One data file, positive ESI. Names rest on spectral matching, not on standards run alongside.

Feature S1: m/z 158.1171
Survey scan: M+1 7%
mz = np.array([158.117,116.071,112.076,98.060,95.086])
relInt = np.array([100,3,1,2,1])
Ion C8H16NO2+, likely [M+H]+ of C8H15NO2; structure open. (p = 0.98). Observed at 4.4 min. Energy setting: 35.
Assigned peaks: 95.086: C7H11+ loss of CH5NO2; 98.060: C5H8NO+ loss of C3H8O; 112.076: C6H10NO+ loss of C2H6O; 116.071: C5H10NO2+ loss of C3H6; 158.117: precursor

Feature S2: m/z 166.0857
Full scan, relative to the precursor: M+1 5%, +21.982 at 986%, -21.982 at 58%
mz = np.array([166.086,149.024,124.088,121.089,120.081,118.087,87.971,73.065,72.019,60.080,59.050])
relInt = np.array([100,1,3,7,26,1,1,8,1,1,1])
Ion C9H12NO2+, likely [M+H]+ of C9H11NO2; structure open. (p = 0.87). Observed at 5.1 min. Energy setting: 35.
Assigned peaks: 73.065: C4H9O+ loss of C5H3NO; 120.081: C8H10N+ loss of CH2O2; 121.089: C8H11N+•; 166.086: precursor
Candidates for C9H11NO2 [M+H]+, with the chance of each: 2-(4-aminophenyl)propanoic acid, CC(C(=O)O)c1ccc(N)cc1: 24%; Phenylalanine, NC(Cc1ccccc1)C(=O)O: 11%; 2-methyl-2-pyridin-3-ylpropanoic acid, CC(C)(C(=O)O)c1cccnc1: 4%; other: 61%

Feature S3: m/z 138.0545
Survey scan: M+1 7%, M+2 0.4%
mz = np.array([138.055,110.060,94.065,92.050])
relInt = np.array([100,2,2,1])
Ion formula C7H8NO2+; adduct and structure open. Likely class: Pyridines and derivatives. (p = 1.00). Observed at 5.3 min. Energy setting: 35.
Assigned peaks: 92.050: C6H6N+ loss of CH2O2; 94.065: C6H8N+ loss of CO2; 110.060: C6H8NO+ loss of CO; 138.055: precursor

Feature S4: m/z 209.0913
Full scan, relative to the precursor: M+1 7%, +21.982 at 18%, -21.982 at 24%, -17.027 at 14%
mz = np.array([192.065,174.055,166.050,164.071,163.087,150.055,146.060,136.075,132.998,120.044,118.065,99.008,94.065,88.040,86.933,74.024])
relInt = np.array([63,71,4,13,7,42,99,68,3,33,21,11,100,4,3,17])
[M+H]+ of Kynurenine (C10H12N2O3); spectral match. Nc1ccccc1C(=O)CC(N)C(=O)O. Belongs to Organic oxygen compounds / Organooxygen compounds. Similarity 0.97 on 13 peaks. Observed at 4.9 min. Energy setting: 35.
Assigned peaks: 74.024: C2H4NO2+ loss of C8H9NO; 88.040: C3H6NO2+ loss of C7H7NO; 94.065: C6H8N+ (piece *c1ccccc1N); 99.008: C4H3O3+ loss of C6H10N2; 118.065: C8H8N+ loss of C2H5NO3; 120.044: C7H6NO+ (piece *C(=O)c1ccccc1N); 136.075: C8H10NO+ (piece *CC(=O)c1ccccc1N); 146.060: C9H8NO+ loss of CH5NO2; 150.055: C8H8NO2+ loss of C2H5NO; 163.087: C9H11N2O+ loss of CH2O2; 164.071: C9H10NO2+ loss of CH3NO; 174.055: C10H8NO2+ loss of H2O + NH3; 192.065: C10H10NO3+ loss of NH3

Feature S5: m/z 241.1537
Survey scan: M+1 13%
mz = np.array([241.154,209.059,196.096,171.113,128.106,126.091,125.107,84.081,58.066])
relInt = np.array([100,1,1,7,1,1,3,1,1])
Tentative composition C12H21N2O3+. (p = 0.78). Observed at 4.1 min. Energy setting: 35.
Assigned peaks: 58.066: C3H8N+ loss of C9H13NO3; 84.081: C5H10N+ loss of C7H11NO3; 125.107: C7H13N2+ loss of C5H8O3; 126.091: C7H12NO+ loss of C5H9NO2; 128.106: C7H14NO+ loss of C5H7NO2; 171.113: C8H15N2O2+ loss of C4H6O; 196.096: C10H14NO3+ loss of C2H7N; 241.154: precursor

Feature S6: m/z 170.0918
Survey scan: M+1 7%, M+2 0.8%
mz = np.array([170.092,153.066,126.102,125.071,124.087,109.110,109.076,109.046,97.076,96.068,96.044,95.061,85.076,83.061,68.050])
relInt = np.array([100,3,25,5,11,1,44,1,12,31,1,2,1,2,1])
3-methylhistidine, C7H11N3O2, [M+H]+, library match (level 2). SMILES c1ncn(C)c1CC(N)C(=O)O Ambiguous: 1-Methyl-L-histidine (Cn1cnc(CC(N)C(=O)O)c1) fits too. Belongs to Carboxylic acids and derivatives. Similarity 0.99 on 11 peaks. Observed at 5.6 min. Energy setting: 35.
Assigned peaks: 68.050: C4H6N+ loss of C3H6N2O2; 83.061: C4H7N2+ loss of C3H5NO2; 85.076: C4H9N2+ loss of C3H3NO2; 95.061: C5H7N2+ loss of C2H5NO2; 97.076: C5H9N2+ loss of C2H3NO2; 109.076: C6H9N2+ loss of CH3NO2; 124.087: C6H10N3+ loss of CH2O2; 125.071: C6H9N2O+ loss of CH3NO; 126.102: C6H12N3+ loss of CO2; 153.066: C7H9N2O2+ loss of NH3; 170.092: precursor

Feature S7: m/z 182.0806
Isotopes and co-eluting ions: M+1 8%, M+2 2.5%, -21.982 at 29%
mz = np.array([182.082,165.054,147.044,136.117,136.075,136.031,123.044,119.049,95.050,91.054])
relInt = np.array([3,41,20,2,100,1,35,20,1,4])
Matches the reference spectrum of Tyrosine. Formula C9H11NO3, ion [M+H]+, structure c1(O)ccc(CC(N)C(=O)O)cc1. Compound class: Organic acids and derivatives > Carboxylic acids and derivatives. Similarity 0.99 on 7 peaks. Observed at 5.7 min. Energy setting: 35.
Assigned peaks: 91.054: C7H7+ loss of C2H5NO3; 95.050: C6H7O+ loss of C3H5NO2; 119.049: C8H7O+ loss of CH5NO2; 123.044: C7H7O2+ loss of C2H5NO; 136.075: C8H10NO+ loss of CH2O2; 147.044: C9H7O2+ loss of H2O + NH3; 165.054: C9H9O3+ loss of NH3; 182.082: precursor

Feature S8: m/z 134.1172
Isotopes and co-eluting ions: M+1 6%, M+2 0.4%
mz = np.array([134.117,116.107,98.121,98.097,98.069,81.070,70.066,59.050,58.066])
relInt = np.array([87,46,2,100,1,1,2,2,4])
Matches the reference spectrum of Diisopropanolamine. Formula C6H15NO2, ion [M+H]+, structure CC(O)CNCC(C)O. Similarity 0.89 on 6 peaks. Observed at 5.3 min. Energy setting: 35.
Assigned peaks: 58.066: C3H8N+ loss of C3H8O2; 59.050: C3H7O+ loss of C3H9NO; 70.066: C4H8N+ loss of C2H8O2; 81.070: C6H9+ loss of 2 H2O + NH3; 98.097: C6H12N+ loss of 2 H2O; 116.107: C6H14NO+ loss of H2O; 134.117: precursor

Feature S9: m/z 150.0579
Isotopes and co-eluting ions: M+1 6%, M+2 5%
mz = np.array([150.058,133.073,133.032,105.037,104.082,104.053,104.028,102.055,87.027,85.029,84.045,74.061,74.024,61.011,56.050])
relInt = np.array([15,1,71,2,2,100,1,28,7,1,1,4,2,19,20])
Methionine, C5H11NO2S, [M+H]+, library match (level 2). SMILES CSCCC(N)C(=O)O. (Carboxylic acids and derivatives). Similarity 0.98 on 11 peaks. Observed at 4.7 min. Energy setting: 35.
Assigned peaks: 56.050: C3H6N+ loss of C2H6O2S; 61.011: C2H5S+ loss of C3H7NO2; 74.024: C2H4NO2+ loss of C3H8S; 74.061: C3H8NO+ loss of C2H4OS; 84.045: C4H6NO+ loss of CH6OS; 85.029: C4H5O2+ loss of CH7NS; 87.027: C4H7S+ loss of CH5NO2; 102.055: C4H8NO2+ loss of CH4S; 104.053: C4H10NS+ loss of CH2O2; 105.037: C4H9OS+ loss of CH3NO; 133.032: C5H9O2S+ loss of NH3; 150.058: precursor

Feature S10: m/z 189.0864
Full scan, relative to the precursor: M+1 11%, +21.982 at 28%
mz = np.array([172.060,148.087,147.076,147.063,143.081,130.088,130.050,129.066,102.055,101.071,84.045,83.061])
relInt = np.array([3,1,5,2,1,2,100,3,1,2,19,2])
[M+H]+, C7H12N2O4, CC(=O)NC(CCC(N)=O)C(=O)O, Aceglutamide [level 2]. (Organic acids and derivatives > Carboxylic acids and derivatives). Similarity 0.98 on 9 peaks. Observed at 4.8 min. Energy setting: 35.
Assigned peaks: 83.061: C4H7N2+ loss of C3H6O4; 84.045: C4H6NO+ loss of C3H7NO3; 101.071: C4H9N2O+ loss of C3H4O3; 102.055: C4H8NO2+ loss of C3H5NO2; 129.066: C5H9N2O2+ loss of C2H4O2; 130.050: C5H8NO3+ loss of C2H5NO; 143.081: C6H11N2O2+ loss of CH2O2; 147.076: C5H11N2O3+ loss of C2H2O; 172.060: C7H10NO4+ loss of NH3

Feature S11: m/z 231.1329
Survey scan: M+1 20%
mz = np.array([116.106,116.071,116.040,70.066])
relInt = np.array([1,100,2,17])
Ion formula C10H19N2O4+; adduct and structure open. Likely class: Carboxylic acids and derivatives. (p = 1.00). Observed at 5.9 min. Energy setting: 35.
Assigned peaks: 70.066: C4H8N+ loss of C6H11NO4; 116.071: C5H10NO2+ loss of C5H9NO2

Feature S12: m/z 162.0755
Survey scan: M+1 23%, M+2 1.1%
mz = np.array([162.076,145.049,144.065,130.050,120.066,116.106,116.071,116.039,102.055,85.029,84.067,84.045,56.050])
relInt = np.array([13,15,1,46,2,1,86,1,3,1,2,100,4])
Glutamic acid gamma methyl ester, C6H11NO4, [M+H]+, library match (level 2). SMILES COC(=O)CCC(N)C(=O)O. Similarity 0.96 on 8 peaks. Observed at 4.5 min. Energy setting: 35.
Assigned peaks: 56.050: C3H6N+ loss of C3H6O4; 84.045: C4H6NO+ loss of C2H6O3; 85.029: C4H5O2+ loss of C2H7NO2; 102.055: C4H8NO2+ (piece *CCC(N)C(=O)O); 116.071: C5H10NO2+ loss of CH2O2; 130.050: C5H8NO3+ loss of CH4O; 144.065: C6H10NO3+ loss of H2O; 145.049: C6H9O4+ loss of NH3; 162.076: precursor

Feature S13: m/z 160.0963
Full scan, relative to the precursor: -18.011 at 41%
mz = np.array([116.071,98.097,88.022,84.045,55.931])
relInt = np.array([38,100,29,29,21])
Ion formula C7H14NO3+; adduct and structure open. (p = 0.94). Observed at 5.5 min. Energy setting: 35.
Assigned peaks: 84.045: C4H6NO+ loss of C3H8O2; 98.097: C6H12N+ loss of CH2O3; 116.071: C5H10NO2+ loss of C2H4O

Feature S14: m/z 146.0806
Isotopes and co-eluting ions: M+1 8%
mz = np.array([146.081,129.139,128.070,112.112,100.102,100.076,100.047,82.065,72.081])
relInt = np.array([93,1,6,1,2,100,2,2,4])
Ion C6H12NO3+, likely [M+H]+ of C6H11NO3; structure open. Likely class: Carboxylic acids and derivatives. (p = 0.96). Observed at 6.0 min. Energy setting: 35.
Assigned peaks: 72.081: C4H10N+ loss of C2H2O3; 100.076: C5H10NO+ loss of CH2O2; 128.070: C6H10NO2+ loss of H2O; 146.081: precursor
Candidates for C6H11NO3 [M+H]+, with the chance of each: CN1CC(O)CC1C(=O)O: 30%; O=C(O)C1CCC(O)CN1: 9%; other: 61%

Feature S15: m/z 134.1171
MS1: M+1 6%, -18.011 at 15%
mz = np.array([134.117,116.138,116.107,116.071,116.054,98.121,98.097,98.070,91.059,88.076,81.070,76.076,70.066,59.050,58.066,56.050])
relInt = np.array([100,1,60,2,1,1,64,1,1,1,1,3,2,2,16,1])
Neutral formula C6H15NO2 ([M+H]+); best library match Diisopropanolamine, SMILES CC(O)CNCC(C)O. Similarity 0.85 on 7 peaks. Observed at 5.7 min. Energy setting: 35.
Assigned peaks: 56.050: C3H6N+ loss of C3H10O2; 58.066: C3H8N+ loss of C3H8O2; 59.050: C3H7O+ loss of C3H9NO; 70.066: C4H8N+ loss of C2H8O2; 81.070: C6H9+ loss of 2 H2O + NH3; 98.097: C6H12N+ loss of 2 H2O; 116.107: C6H14NO+ loss of H2O; 134.117: precursor

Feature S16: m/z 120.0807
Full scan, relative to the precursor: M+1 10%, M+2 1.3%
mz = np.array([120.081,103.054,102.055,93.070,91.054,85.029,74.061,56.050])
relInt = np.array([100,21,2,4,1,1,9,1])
Ion formula C8H10N+; adduct and structure open. (p = 1.00). Observed at 4.4 min. Energy setting: 35.
Assigned peaks: 56.050: C3H6N+ loss of C5H4; 91.054: C7H7+ loss of CH3N; 93.070: C7H9+ loss of HCN; 103.054: C8H7+ loss of NH3; 120.081: precursor

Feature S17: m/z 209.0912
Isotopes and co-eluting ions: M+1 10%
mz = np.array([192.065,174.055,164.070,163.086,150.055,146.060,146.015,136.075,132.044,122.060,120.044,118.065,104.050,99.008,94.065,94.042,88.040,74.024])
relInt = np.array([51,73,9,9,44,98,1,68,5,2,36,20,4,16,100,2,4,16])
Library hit: Kynurenine; C10H12N2O3; [M+H]+; Nc1ccccc1C(=O)CC(N)C(=O)O. Compound class: Organic oxygen compounds > Organooxygen compounds. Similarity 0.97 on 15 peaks. Observed at 4.5 min. Energy setting: 35.
Assigned peaks: 74.024: C2H4NO2+ loss of C8H9NO; 88.040: C3H6NO2+ loss of C7H7NO; 94.065: C6H8N+ (piece *c1ccccc1N); 99.008: C4H3O3+ loss of C6H10N2; 104.050: C7H6N+ loss of C3H7NO3; 118.065: C8H8N+ loss of C2H5NO3; 120.044: C7H6NO+ (piece *C(=O)c1ccccc1N); 132.044: C8H6NO+ loss of C2H7NO2; 136.075: C8H10NO+ (piece *CC(=O)c1ccccc1N); 146.060: C9H8NO+ loss of CH5NO2; 150.055: C8H8NO2+ loss of C2H5NO; 163.086: C9H11N2O+ loss of CH2O2; 164.070: C9H10NO2+ loss of CH3NO; 174.055: C10H8NO2+ loss of H2O + NH3; 192.065: C10H10NO3+ loss of NH3

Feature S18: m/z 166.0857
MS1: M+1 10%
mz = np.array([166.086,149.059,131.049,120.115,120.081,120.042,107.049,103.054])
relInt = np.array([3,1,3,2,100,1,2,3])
[M+H]+ of Phenylalanine (C9H11NO2); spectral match. NC(Cc1ccccc1)C(=O)O. Belongs to Organic acids and derivatives > Carboxylic acids and derivatives. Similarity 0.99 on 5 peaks. Observed at 4.2 min. Energy setting: 35.
Assigned peaks: 103.054: C8H7+ loss of CH5NO2; 107.049: C7H7O+ loss of C2H5NO; 120.081: C8H10N+ loss of CH2O2; 131.049: C9H7O+ loss of H2O + NH3; 149.059: C9H9O2+ loss of NH3; 166.086: precursor

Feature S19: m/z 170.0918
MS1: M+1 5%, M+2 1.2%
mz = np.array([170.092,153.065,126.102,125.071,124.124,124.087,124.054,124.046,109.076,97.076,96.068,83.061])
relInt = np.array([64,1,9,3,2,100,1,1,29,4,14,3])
[M+H]+, C7H11N3O2, Cn1cncc1CC(N)C(=O)O, 3-methylhistidine [level 2] The spectrum does not separate it from N-Methylhistidine (CNC(Cc1c[nH]cn1)C(=O)O). Compound class: Carboxylic acids and derivatives. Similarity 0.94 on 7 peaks. Observed at 6.0 min. Energy setting: 35.
Assigned peaks: 83.061: C4H7N2+ loss of C3H5NO2; 97.076: C5H9N2+ loss of C2H3NO2; 109.076: C6H9N2+ loss of CH3NO2; 124.087: C6H10N3+ loss of CH2O2; 126.102: C6H12N3+ loss of CO2; 153.065: C7H9N2O2+ loss of NH3; 170.092: precursor

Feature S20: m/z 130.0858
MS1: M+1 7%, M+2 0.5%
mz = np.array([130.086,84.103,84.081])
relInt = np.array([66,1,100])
Ion C6H12NO2+, likely [M+H]+ of C6H11NO2; structure open. Likely class: Carboxylic acids and derivatives. (p = 0.97). Observed at 5.9 min. Energy setting: 35.
Assigned peaks: 84.081: C5H10N+ loss of CH2O2; 130.086: precursor

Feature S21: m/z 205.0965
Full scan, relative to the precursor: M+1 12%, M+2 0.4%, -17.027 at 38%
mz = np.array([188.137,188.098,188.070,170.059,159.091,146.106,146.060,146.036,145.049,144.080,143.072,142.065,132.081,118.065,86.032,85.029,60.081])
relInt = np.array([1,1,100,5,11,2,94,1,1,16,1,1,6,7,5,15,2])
[M+H]+, C11H12N2O2, c1[nH]c2ccccc2c1CC(N)C(=O)O, Tryptophan [level 2] The spectrum does not separate it from O=C(O)CNCc1c[nH]c2ccccc12. Belongs to Organoheterocyclic compounds > Indoles and derivatives. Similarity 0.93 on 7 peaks. Observed at 5.1 min. Energy setting: 35.
Assigned peaks: 118.065: C8H8N+ loss of C3H5NO2; 132.081: C9H10N+ loss of C2H3NO2; 142.065: C10H8N+ loss of CH5NO2; 144.080: C10H10N+ loss of CH3NO2; 146.060: C9H8NO+ loss of C2H5NO; 159.091: C10H11N2+ loss of CH2O2; 170.059: C11H8NO+ loss of H2O + NH3; 188.070: C11H10NO2+ loss of NH3

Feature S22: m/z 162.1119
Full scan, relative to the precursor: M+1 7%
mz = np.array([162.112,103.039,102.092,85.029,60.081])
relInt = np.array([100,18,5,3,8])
Ion formula C7H16NO3+; adduct and structure open. (p = 1.00). Observed at 6.0 min. Energy setting: 35.
Assigned peaks: 60.081: C3H10N+ loss of C4H6O3; 85.029: C4H5O2+ loss of C3H11NO; 102.092: C5H12NO+ loss of C2H4O2; 103.039: C4H7O3+ loss of C3H9N; 162.112: precursor

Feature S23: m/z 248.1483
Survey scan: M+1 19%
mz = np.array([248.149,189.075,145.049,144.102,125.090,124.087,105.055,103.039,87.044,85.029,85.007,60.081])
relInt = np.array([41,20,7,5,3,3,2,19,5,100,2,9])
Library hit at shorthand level: CAR 4:0;O | C11H21NO5 | [M+H]+. Class: acylcarnitine. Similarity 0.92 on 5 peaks. Observed at 4.8 min. Energy setting: 35.
Assigned peaks: 60.081: C3H10N+ loss of C8H12O5; 85.029: C4H5O2+ loss of C7H17NO3; 103.039: C4H7O3+ loss of C7H15NO2; 144.102: C7H14NO2+ loss of C4H8O3; 189.075: C8H13O5+ loss of C3H9N; 248.149: precursor

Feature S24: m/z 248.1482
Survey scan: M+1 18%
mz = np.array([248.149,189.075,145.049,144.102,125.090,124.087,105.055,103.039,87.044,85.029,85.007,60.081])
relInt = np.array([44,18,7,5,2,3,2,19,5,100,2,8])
CAR 4:0;O, C11H21NO5, [M+H]+ (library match). (acylcarnitine). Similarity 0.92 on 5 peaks. Observed at 5.1 min. Energy setting: 35.
Assigned peaks: 60.081: C3H10N+ loss of C8H12O5; 85.029: C4H5O2+ loss of C7H17NO3; 103.039: C4H7O3+ loss of C7H15NO2; 144.102: C7H14NO2+ loss of C4H8O3; 189.075: C8H13O5+ loss of C3H9N; 248.149: precursor

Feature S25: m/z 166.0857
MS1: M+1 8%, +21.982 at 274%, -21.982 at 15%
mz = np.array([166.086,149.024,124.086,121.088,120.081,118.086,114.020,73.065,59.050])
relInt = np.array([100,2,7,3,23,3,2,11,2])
Ion C9H12NO2+, likely [M+H]+ of C9H11NO2; structure open. (p = 0.93). Observed at 5.5 min. Energy setting: 35.
Assigned peaks: 59.050: C3H7O+ loss of C6H5NO; 73.065: C4H9O+ loss of C5H3NO; 120.081: C8H10N+ loss of CH2O2; 121.088: C8H11N+•; 166.086: precursor
Candidates for C9H11NO2 [M+H]+, with the chance of each: Phenylalanine, NC(Cc1ccccc1)C(=O)O: 12%; phenyl-Alanine, CC(Nc1ccccc1)C(=O)O: 6%; other: 82%

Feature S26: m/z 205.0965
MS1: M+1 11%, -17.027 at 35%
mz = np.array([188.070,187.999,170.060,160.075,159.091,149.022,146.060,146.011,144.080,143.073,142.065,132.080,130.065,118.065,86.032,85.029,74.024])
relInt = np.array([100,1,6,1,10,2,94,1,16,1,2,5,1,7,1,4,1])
Neutral formula C11H12N2O2 ([M+H]+); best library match Tryptophan, SMILES c1ccc2c(CC(N)C(=O)O)c[nH]c2c1. The spectrum does not separate it from O=C(O)CNCc1c[nH]c2ccccc12. Class: Organoheterocyclic compounds / Indoles and derivatives. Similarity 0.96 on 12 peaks. Observed at 5.4 min. Energy setting: 35.
Assigned peaks: 74.024: C2H4NO2+ loss of C9H9N; 118.065: C8H8N+ loss of C3H5NO2; 130.065: C9H8N+ loss of C2H5NO2; 132.080: C9H10N+ loss of C2H3NO2; 142.065: C10H8N+ loss of CH5NO2; 144.080: C10H10N+ loss of CH3NO2; 146.060: C9H8NO+ loss of C2H5NO; 159.091: C10H11N2+ loss of CH2O2; 160.075: C10H10NO+ loss of CH3NO; 170.060: C11H8NO+ loss of H2O + NH3; 188.070: C11H10NO2+ loss of NH3

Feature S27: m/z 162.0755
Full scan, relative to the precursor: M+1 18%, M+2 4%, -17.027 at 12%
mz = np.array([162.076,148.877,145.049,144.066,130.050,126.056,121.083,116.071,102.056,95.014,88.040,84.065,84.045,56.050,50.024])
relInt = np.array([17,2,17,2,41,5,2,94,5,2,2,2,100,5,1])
[M+H]+ of Glutamic acid gamma methyl ester (C6H11NO4); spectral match. COC(=O)CCC(N)C(=O)O. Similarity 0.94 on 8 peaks. Observed at 4.9 min. Energy setting: 35.
Assigned peaks: 56.050: C3H6N+ loss of C3H6O4; 84.045: C4H6NO+ loss of C2H6O3; 102.056: C4H8NO2+ (piece *CCC(N)C(=O)O); 116.071: C5H10NO2+ loss of CH2O2; 130.050: C5H8NO3+ loss of CH4O; 144.066: C6H10NO3+ loss of H2O; 145.049: C6H9O4+ loss of NH3; 162.076: precursor

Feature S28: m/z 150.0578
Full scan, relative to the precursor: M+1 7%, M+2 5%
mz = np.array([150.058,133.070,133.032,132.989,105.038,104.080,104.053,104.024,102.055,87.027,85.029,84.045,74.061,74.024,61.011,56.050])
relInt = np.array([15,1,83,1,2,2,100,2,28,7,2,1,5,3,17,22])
Neutral formula C5H11NO2S ([M+H]+); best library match Methionine, SMILES CSCCC(N)C(=O)O. Belongs to Carboxylic acids and derivatives. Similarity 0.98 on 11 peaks. Observed at 5.0 min. Energy setting: 35.
Assigned peaks: 56.050: C3H6N+ loss of C2H6O2S; 61.011: C2H5S+ loss of C3H7NO2; 74.024: C2H4NO2+ loss of C3H8S; 74.061: C3H8NO+ loss of C2H4OS; 84.045: C4H6NO+ loss of CH6OS; 85.029: C4H5O2+ loss of CH7NS; 87.027: C4H7S+ loss of CH5NO2; 102.055: C4H8NO2+ loss of CH4S; 104.053: C4H10NS+ loss of CH2O2; 105.038: C4H9OS+ loss of CH3NO; 133.032: C5H9O2S+ loss of NH3; 150.058: precursor

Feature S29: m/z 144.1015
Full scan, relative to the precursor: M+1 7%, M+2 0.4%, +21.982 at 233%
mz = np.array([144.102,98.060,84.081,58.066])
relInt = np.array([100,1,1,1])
Ion formula C7H14NO2+; adduct and structure open. (p = 1.00). Observed at 4.3 min. Energy setting: 35.
Assigned peaks: 58.066: C3H8N+ loss of C4H6O2; 84.081: C5H10N+ loss of C2H4O2; 98.060: C5H8NO+ loss of C2H6O; 144.102: precursor

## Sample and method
Species: Mus musculus
Instrument: Thermo Q Exactive Orbitrap
Time: embryonic day 15
Treatment: 13C-glucose infusion of dam for 3 hours
Health: diabetic pregnancy (hyperglycemic)
Genotype: Akita diabetic dam
Material: fetal brain
Data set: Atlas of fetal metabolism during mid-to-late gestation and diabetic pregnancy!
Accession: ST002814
